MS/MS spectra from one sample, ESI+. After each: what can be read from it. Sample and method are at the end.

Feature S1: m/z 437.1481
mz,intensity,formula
236.102,105,
235.098,748,C14H11N4+ (piece *Cc1ccc(-c2ccccc2-c2nn[nH]n2)cc1)
208.095,143,
207.092,999,C14H11N2+
206.084,150,C14H10N2+•
203.059,90,C8H12ClN2O2+ (piece *n1c(CCCC)nc(Cl)c1C(=O)O)
192.069,47,
191.069,25,
190.065,297,C14H8N+
181.084,35,
180.081,283,C13H10N+
178.078,71,
153.070,66,C12H9+
Which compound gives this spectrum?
[M+H]+ of Losartan carboxylic acid (C22H21ClN6O2); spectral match. CCCCc1nc(Cl)c(C(=O)O)n1Cc1ccc(-c2ccccc2-c2nn[nH]n2)cc1. RT = 4.3 min

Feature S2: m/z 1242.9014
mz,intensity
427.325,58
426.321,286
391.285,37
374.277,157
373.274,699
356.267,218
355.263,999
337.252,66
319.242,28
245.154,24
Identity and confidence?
Not annotated. RT = 4.3 min

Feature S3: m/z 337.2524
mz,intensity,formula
337.253,911,C24H33O+ precursor
321.259,162,
320.245,190,
319.242,743,C24H31+ (loss of H2O)
301.180,55,
255.174,59,C18H23O+ (loss of C6H10)
241.159,60,C17H21O+ (loss of C7H12)
237.164,55,C18H21+ (loss of C6H12O)
228.147,99,
227.180,79,C17H23+ (loss of C7H10O)
227.143,561,C16H19O+ (loss of C8H14)
225.164,82,C17H21+ (loss of C7H12O)
223.148,112,C17H19+ (loss of C7H14O)
211.149,95,C16H19+ (loss of C8H14O)
210.136,174,
209.133,999,C16H17+ (loss of C8H16O)
199.149,59,C15H19+ (loss of C9H14O)
197.133,70,C15H17+ (loss of C9H16O)
185.133,62,C14H17+ (loss of C10H16O)
173.132,53,C13H17+ (loss of C11H16O)
171.117,73,C13H15+ (loss of C11H18O)
165.091,160,
161.133,76,C12H17+ (loss of C12H16O)
159.117,149,C12H15+ (loss of C12H18O)
145.102,53,C11H13+ (loss of C13H20O)
135.117,70,C10H15+
125.096,60,C8H13O+
123.081,63,C8H11O+
121.101,69,C9H13+
111.081,57,C7H11O+
109.101,81,C8H13+
107.086,92,C8H11+
95.086,94,C7H11+
91.888,55,
85.065,110,C5H9O+
81.070,105,C6H9+
What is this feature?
Ion formula probably C24H33O+. May be an in-source fragment. (p = 0.89). RT = 4.3 min

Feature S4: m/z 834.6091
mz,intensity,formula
427.325,57,
426.321,209,C24H44NO5+
391.284,56,C24H39O4+
374.277,223,
373.274,902,C24H37O3+
356.267,270,
355.263,999,C24H35O2+
337.253,53,C24H33O+
319.242,38,
245.154,28,
213.164,29,
159.117,21,
Which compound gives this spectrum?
Composition C48H84NO10+; not identified further. (p = 0.97). RT = 4.3 min

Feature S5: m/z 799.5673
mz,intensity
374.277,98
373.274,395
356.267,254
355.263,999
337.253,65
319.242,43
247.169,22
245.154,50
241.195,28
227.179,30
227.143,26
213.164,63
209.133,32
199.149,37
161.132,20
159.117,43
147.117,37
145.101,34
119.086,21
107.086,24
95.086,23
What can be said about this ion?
Unassigned. RT = 4.3 min
